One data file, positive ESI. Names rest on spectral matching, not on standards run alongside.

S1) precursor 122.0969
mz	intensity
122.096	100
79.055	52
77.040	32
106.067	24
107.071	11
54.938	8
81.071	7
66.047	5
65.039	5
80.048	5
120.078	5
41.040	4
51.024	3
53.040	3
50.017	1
Composition C8H12N+; not identified further. Elutes at 0.7 min.
Peak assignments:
  51.024 C4H3+ (C4H9N lost)
  65.039 C5H5+ (C3H7N lost)
  77.040 C6H5+ (C2H7N lost)
  79.055 C6H7+ (C2H5N lost)
  80.048 C5H6N+ (C3H6 lost)
  81.071 C6H9+ (C2H3N lost)
  122.096 C8H12N+ precursor

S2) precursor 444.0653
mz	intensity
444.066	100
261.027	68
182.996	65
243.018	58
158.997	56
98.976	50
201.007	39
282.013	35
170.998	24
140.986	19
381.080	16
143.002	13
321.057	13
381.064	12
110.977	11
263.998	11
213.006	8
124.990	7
Unknown. Elutes at 0.7 min.

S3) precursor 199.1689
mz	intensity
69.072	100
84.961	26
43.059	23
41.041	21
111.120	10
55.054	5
No confident match or formula. Elutes at 0.8 min.

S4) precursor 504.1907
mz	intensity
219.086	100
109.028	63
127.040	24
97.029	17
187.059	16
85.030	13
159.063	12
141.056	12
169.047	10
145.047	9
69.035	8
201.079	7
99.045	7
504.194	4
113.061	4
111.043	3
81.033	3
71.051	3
C18H34NO15+; most likely C18H30O15 as [M+NH4]+. No structure assigned. Elutes at 1.0 min.
Peak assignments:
  69.035 C4H5O+
  85.030 C4H5O2+
  97.029 C5H5O2+
  99.045 C5H7O2+
  109.028 C6H5O2+
  127.040 C6H7O3+
  141.056 C7H9O3+
  187.059 C8H11O5+
  219.086 C9H15O6+
  504.194 C18H34NO15+ precursor

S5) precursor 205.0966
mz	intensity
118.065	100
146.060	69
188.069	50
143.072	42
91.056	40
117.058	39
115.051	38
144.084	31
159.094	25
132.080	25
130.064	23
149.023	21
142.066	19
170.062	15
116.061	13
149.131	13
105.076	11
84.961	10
C11H13N2O2+; most likely C11H12N2O2 as [M+H]+. No structure assigned. Elutes at 2.2 min.
Peak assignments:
  91.056 C7H7+
  115.051 C4H7N2O2+ (C7H6 lost)
  118.065 C8H8N+ (C3H5NO2 lost)
  130.064 C9H8N+ (C2H5NO2 lost)
  132.080 C9H10N+ (C2H3NO2 lost)
  142.066 C10H8N+ (CH5NO2 lost)
  146.060 C9H8NO+ (C2H5NO lost)
  188.069 C11H10NO2+ (NH3 lost)
Structure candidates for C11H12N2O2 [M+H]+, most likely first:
  Tryptophan, NC(Cc1c[nH]c2ccccc12)C(=O)O, p=0.42
  not listed, p=0.58

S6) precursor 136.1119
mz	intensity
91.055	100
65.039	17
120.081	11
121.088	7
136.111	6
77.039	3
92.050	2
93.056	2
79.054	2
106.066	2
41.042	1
Composition C9H14N+; not identified further. Likely class: Benzene and substituted derivatives. Elutes at 2.2 min.
Peak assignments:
  65.039 C5H5+ (C4H9N lost)
  91.055 C7H7+ (C2H7N lost)
  120.081 C8H10N+ (CH4 lost)
  136.111 C9H14N+ precursor

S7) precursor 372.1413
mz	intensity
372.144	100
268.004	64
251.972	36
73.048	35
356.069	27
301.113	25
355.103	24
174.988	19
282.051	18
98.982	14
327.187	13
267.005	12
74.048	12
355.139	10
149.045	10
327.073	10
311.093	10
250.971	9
No annotation. Elutes at 2.2 min.

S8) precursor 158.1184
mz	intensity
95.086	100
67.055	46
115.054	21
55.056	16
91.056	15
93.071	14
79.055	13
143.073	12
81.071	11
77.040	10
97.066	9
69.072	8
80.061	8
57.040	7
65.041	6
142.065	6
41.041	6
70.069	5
Composition C8H16NO2+; not identified further. Likely class: Oxanes. Elutes at 2.3 min.
Peak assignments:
  55.056 C4H7+
  67.055 C5H7+ (C3H9NO2 lost)
  77.040 C6H5+ (C2H11NO2 lost)
  79.055 C6H7+ (C2H9NO2 lost)
  81.071 C6H9+ (C2H7NO2 lost)
  91.056 C7H7+ (CH9NO2 lost)
  93.071 C7H9+ (CH7NO2 lost)
  95.086 C7H11+ (CH5NO2 lost)
  97.066 C6H9O+ (C2H7NO lost)

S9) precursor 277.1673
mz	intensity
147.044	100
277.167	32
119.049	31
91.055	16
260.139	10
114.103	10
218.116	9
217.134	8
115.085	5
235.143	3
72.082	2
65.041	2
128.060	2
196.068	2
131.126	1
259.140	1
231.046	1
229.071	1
Level 2: Coumaroyl agmatine | C14H20N4O2 | [M+H]+ | NC(N)=NCCCCNC(=O)C=Cc1ccc(O)cc1 Isomers are not excluded. Class: Phenylpropanoids and polyketides > Cinnamic acids and derivatives. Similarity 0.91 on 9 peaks. Elutes at 2.3 min.
Peak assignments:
  72.082 C4H10N+
  91.055 C7H7+ benzyl/tropylium
  114.103 C5H12N3+ (*CCCCN=C(N)N)
  115.085 C5H11N2O+
  119.049 C8H7O+ (*C=Cc1ccc(O)cc1)
  147.044 C9H7O2+ coumaroyl acylium
  217.134 C13H17N2O+ (CH4N2O lost)
  235.143 C13H19N2O2+ (CH2N2 lost)
  260.139 C14H18N3O2+ (NH3 lost)
  277.167 C14H21N4O2+ precursor

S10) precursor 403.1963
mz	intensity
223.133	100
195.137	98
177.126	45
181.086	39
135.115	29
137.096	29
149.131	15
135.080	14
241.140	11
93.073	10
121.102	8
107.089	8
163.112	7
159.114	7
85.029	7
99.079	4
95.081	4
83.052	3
C19H31O9+; most likely C19H30O9 as [M+H]+. No structure assigned. Likely class: Fatty Acyls. Elutes at 3.0 min.
Peak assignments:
  85.029 C4H5O2+
  121.102 C9H13+
  135.080 C9H11O+
  137.096 C9H13O+
  149.131 C11H17+
  163.112 C11H15O+
  177.126 C12H17O+
  181.086 C10H13O3+
  195.137 C12H19O2+
  223.133 C13H19O3+

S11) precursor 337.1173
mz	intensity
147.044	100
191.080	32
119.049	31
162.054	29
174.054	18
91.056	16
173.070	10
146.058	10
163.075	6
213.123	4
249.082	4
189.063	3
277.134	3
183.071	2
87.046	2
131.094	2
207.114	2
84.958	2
Composition C19H17N2O4+; not identified further. Elutes at 3.0 min.
Peak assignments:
  91.056 C7H7+
  119.049 C8H7O+
  147.044 C9H7O2+
  162.054 C9H8NO2+
  163.075 C10H11O2+
  173.070 C10H9N2O+
  174.054 C10H8NO2+
  191.080 C10H11N2O2+

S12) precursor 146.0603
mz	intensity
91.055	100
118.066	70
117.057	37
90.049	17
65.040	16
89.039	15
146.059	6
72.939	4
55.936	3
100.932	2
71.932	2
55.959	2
Composition C9H8NO+; not identified further. Likely class: Indoles and derivatives. Elutes at 3.3 min.
Peak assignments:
  89.039 C7H5+ (C2H3NO lost)
  91.055 C7H7+ (C2HNO lost)
  118.066 C8H8N+ (CO lost)
  146.059 C9H8NO+ precursor

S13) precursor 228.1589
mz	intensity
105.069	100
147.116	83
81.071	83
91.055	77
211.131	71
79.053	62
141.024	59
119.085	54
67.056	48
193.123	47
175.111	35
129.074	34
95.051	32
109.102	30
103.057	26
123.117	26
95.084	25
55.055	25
Composition C12H22NO3+; not identified further. Elutes at 3.3 min.
Peak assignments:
  55.055 C4H7+
  67.056 C5H7+
  79.053 C6H7+
  81.071 C6H9+
  91.055 C7H7+
  95.084 C7H11+
  105.069 C8H9+
  109.102 C8H13+
  119.085 C9H11+
  123.117 C9H15+
  147.116 C11H15+ (CH7NO3 lost)
  175.111 C12H15O+ (2 H2O + NH3 lost)
  193.123 C12H17O2+ (H2O + NH3 lost)

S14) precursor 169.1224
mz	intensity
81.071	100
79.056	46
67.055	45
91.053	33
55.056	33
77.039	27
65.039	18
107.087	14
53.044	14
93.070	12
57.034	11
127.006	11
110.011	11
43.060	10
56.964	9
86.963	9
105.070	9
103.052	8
Composition C10H17O2+; not identified further. Elutes at 3.4 min.
Peak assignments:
  57.034 C3H5O+
  65.039 C5H5+
  67.055 C5H7+
  77.039 C6H5+ (C4H12O2 lost)
  79.056 C6H7+ (C4H10O2 lost)
  81.071 C6H9+ (C4H8O2 lost)
  91.053 C7H7+ (C3H10O2 lost)
  93.070 C7H9+ (C3H8O2 lost)
  105.070 C8H9+ (C2H8O2 lost)

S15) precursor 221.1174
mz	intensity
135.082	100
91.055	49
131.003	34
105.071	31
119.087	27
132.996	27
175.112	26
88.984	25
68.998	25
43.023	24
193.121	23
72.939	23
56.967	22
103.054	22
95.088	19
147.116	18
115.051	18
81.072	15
Composition C13H17O3+; not identified further. Elutes at 3.5 min.
Peak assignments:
  68.998 C3HO2+
  91.055 C7H7+
  103.054 C8H7+
  105.071 C8H9+
  119.087 C9H11+
  135.082 C9H11O+ (C4H6O2 lost)
  147.116 C11H15+ (C2H2O3 lost)
  175.112 C12H15O+ (CH2O2 lost)
  193.121 C12H17O2+ (CO lost)

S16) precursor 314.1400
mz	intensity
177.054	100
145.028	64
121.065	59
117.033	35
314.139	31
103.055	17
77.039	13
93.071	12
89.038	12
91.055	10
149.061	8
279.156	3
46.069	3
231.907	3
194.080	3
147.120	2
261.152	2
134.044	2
[M+H]+ of feruloyltyramine (C18H19NO4); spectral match. COc1cc(C=CC(=O)NCCc2ccc(O)cc2)ccc1O. Class: Benzenoids / Phenols. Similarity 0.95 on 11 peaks. Elutes at 3.5 min.
Peak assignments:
  77.039 C6H5+ phenyl
  89.038 C7H5+
  91.055 C7H7+ benzyl/tropylium
  93.071 C7H9+
  103.055 C8H7+
  117.033 C8H5O+
  121.065 C8H9O+ (*CCc1ccc(O)cc1)
  145.028 C9H5O2+
  149.061 C9H9O2+ (*C=Cc1ccc(O)c(OC)c1)
  177.054 C10H9O3+ feruloyl acylium
  194.080 C10H12NO3+ (*NC(=O)C=Cc1ccc(O)c(OC)c1)
  314.139 C18H20NO4+ precursor

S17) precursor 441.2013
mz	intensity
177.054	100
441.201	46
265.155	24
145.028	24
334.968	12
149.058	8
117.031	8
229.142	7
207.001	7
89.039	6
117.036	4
C24H28N2O6, [M+H]+: Diferuloyl putrescine or an isomer (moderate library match). COc1cc(C=CC(=O)NCCCCNC(=O)C=Cc2ccc(O)c(OC)c2)ccc1O. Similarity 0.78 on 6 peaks. Elutes at 3.5 min.
Peak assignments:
  117.031 C3H5N2O3+
  145.028 C9H5O2+
  177.054 C10H9O3+
  265.155 C14H21N2O3+
  441.201 C24H29N2O6+ precursor

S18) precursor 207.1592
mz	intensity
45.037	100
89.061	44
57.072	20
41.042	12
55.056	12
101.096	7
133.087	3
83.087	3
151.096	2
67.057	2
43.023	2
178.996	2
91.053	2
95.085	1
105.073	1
Level 2: Triethylene glycol monobutyl ether | C10H22O4 | [M+H]+ | CCCCOCCOCCOCCO. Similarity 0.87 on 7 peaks. Elutes at 3.5 min.
Peak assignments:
  55.056 C4H7+
  89.061 C4H9O2+ (*CCOCCO)
  101.096 C6H13O+ (*CCOCCCC)
  133.087 C6H13O3+ (*CCOCCOCCO)
  151.096 C6H15O4+ (*OCCOCCOCCO)

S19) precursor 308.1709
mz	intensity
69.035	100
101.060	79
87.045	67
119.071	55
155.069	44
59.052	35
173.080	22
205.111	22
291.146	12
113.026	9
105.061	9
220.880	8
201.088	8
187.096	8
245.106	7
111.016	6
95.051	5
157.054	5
Composition C13H26NO7+; not identified further. Likely class: Carboxylic acids and derivatives. Elutes at 3.6 min.
Peak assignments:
  69.035 C4H5O+
  87.045 C4H7O2+
  101.060 C5H9O2+
  119.071 C5H11O3+
  155.069 C8H11O3+
  173.080 C8H13O4+
  187.096 C9H15O4+
  291.146 C13H23O7+ (NH3 lost)

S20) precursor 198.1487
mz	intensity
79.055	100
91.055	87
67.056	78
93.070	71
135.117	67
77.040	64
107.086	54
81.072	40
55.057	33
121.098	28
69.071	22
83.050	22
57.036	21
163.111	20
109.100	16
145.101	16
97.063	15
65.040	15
Composition C11H20NO2+; not identified further. Elutes at 3.7 min.
Peak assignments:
  65.040 C5H5+
  69.071 C5H9+
  77.040 C6H5+
  79.055 C6H7+
  83.050 C5H7O+
  91.055 C7H7+
  93.070 C7H9+
  97.063 C6H9O+
  107.086 C8H11+ (C3H9NO2 lost)
  109.100 C8H13+ (C3H7NO2 lost)
  135.117 C10H15+ (CH5NO2 lost)
  145.101 C11H13+ (2 H2O + NH3 lost)
  163.111 C11H15O+ (H2O + NH3 lost)

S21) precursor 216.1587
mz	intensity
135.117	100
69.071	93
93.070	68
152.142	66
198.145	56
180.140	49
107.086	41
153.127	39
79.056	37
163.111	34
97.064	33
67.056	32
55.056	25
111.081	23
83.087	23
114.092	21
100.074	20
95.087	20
C11H22NO3+; most likely C11H21NO3 as [M+H]+. No structure assigned. Likely class: Fatty Acyls. Elutes at 3.9 min.
Peak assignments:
  67.056 C5H7+
  69.071 C5H9+
  83.087 C6H11+
  93.070 C7H9+
  95.087 C7H11+
  97.064 C6H9O+
  107.086 C8H11+
  111.081 C7H11O+
  114.092 C6H12NO+
  135.117 C10H15+ (CH7NO3 lost)
  153.127 C10H17O+ (CH5NO2 lost)
  163.111 C11H15O+ (2 H2O + NH3 lost)
  180.140 C11H18NO+ (2 H2O lost)
Structure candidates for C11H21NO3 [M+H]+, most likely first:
  11-amino-11-oxoundecanoic acid, NC(=O)CCCCCCCCCC(=O)O (in silico), p=0.18
  not listed, p=0.82

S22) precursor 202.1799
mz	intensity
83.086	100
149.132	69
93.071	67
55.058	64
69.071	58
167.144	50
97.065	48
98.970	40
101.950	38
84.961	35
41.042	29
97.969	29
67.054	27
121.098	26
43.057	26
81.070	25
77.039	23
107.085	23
C11H24NO2+; most likely C11H23NO2 as [M+H]+. No structure assigned. Elutes at 4.0 min.
Peak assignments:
  67.054 C5H7+
  69.071 C5H9+
  77.039 C6H5+
  81.070 C6H9+
  83.086 C6H11+
  93.071 C7H9+
  97.065 C6H9O+
  107.085 C8H11+ (C3H13NO2 lost)
  149.132 C11H17+ (2 H2O + NH3 lost)
  167.144 C11H19O+ (H2O + NH3 lost)
Structure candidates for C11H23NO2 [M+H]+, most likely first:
  11-hydroxyundecanamide, NC(=O)CCCCCCCCCCO, p=0.37
  3-hydroxyundecanamide, CCCCCCCCC(O)CC(N)=O, p=0.06
  not listed, p=0.57

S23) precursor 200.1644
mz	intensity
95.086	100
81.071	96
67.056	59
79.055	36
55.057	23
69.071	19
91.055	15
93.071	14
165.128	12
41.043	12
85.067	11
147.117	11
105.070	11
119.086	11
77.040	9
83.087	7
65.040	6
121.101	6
Composition C11H22NO2+; not identified further. Elutes at 4.1 min.
Peak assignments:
  69.071 C5H9+
  77.040 C6H5+
  79.055 C6H7+
  81.071 C6H9+
  83.087 C6H11+
  91.055 C7H7+
  93.071 C7H9+
  95.086 C7H11+
  105.070 C8H9+ (C3H13NO2 lost)
  119.086 C9H11+ (C2H11NO2 lost)
  121.101 C9H13+ (C2H9NO2 lost)
  147.117 C11H15+ (2 H2O + NH3 lost)
  165.128 C11H17O+ (H2O + NH3 lost)

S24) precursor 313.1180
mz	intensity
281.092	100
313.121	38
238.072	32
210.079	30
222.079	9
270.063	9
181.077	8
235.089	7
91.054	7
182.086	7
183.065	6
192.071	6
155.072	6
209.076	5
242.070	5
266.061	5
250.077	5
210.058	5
C17H17N2O4+; most likely C17H16N2O4 as [M+H]+. No structure assigned. Elutes at 4.1 min.
Peak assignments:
  91.054 C7H7+
  181.077 C12H9N2+
  183.065 C9H11O4+
  281.092 C16H13N2O3+ (CH4O lost)
  313.121 C17H17N2O4+ precursor

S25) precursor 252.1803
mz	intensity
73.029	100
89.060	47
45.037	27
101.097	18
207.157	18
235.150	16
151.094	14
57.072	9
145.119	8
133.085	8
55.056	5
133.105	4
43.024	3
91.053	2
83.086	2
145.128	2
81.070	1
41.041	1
Composition C11H26NO5+; not identified further. This ion alone may not settle the call. Elutes at 4.1 min.
Peak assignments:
  73.029 C3H5O2+
  89.060 C4H9O2+
  101.097 C6H13O+
  133.085 C6H13O3+

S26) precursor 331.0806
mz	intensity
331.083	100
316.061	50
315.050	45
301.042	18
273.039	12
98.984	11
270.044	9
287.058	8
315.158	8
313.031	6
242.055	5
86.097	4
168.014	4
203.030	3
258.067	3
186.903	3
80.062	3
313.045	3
Composition C17H15O7+; not identified further. Elutes at 4.1 min.
Peak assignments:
  273.039 C14H9O6+ (C3H6O lost)
  287.058 C15H11O6+ (C2H4O lost)
  315.050 C16H11O7+ (CH4 lost)
  331.083 C17H15O7+ precursor

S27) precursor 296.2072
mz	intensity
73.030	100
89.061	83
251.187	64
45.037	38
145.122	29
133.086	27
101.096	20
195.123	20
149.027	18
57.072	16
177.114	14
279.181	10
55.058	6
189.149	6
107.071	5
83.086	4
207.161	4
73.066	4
C13H30NO6+; most likely C13H26O6 as [M+NH4]+. No structure assigned. Elutes at 4.2 min.
Peak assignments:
  73.030 C3H5O2+
  73.066 C4H9O+
  83.086 C6H11+
  89.061 C4H9O2+
  101.096 C6H13O+
  107.071 C4H11O3+
  133.086 C6H13O3+
  145.122 C8H17O2+
  177.114 C8H17O4+
  189.149 C10H21O3+
  195.123 C8H19O5+
  207.161 C10H23O4+ (C3H7NO2 lost)
  251.187 C12H27O5+ (CH3NO lost)
  279.181 C13H27O6+ (NH3 lost)
Structure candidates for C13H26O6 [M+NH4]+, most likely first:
  CCCCOCCOCCOCCOCCOC=O (in silico), p=0.22
  not listed, p=0.78

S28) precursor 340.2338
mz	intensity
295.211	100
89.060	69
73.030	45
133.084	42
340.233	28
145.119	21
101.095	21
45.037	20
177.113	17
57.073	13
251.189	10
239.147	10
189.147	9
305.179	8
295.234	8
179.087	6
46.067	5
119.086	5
C15H34NO7+; most likely C15H30O7 as [M+NH4]+. No structure assigned. Elutes at 4.3 min.
Peak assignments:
  73.030 C3H5O2+
  89.060 C4H9O2+
  101.095 C6H13O+
  119.086 C9H11+
  177.113 C8H17O4+
  239.147 C10H23O6+
  295.211 C14H31O6+ (CH3NO lost)
  340.233 C15H34NO7+ precursor
Structure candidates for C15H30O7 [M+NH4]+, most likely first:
  CCCCOCCOCCOCCOCCOCCOC=O (in silico), p=0.23
  not listed, p=0.77

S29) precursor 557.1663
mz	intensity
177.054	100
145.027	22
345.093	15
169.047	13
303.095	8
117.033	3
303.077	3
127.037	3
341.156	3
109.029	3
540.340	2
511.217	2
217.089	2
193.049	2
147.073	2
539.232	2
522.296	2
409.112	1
Composition C28H29O12+; not identified further. Likely class: Cinnamic acids and derivatives. Elutes at 4.3 min.
Peak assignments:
  177.054 C10H9O3+
  303.095 C9H19O11+
  345.093 C25H13O2+

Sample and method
Source given for the study: unidentified soil organisms
Mass spectrometer: TripleTOF 5600
Study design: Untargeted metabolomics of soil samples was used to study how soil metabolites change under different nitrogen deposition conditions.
Method: positive mode, TripleTOF 5600
Material: soil
Data set: Nitrogen deposition soil samples
MassIVE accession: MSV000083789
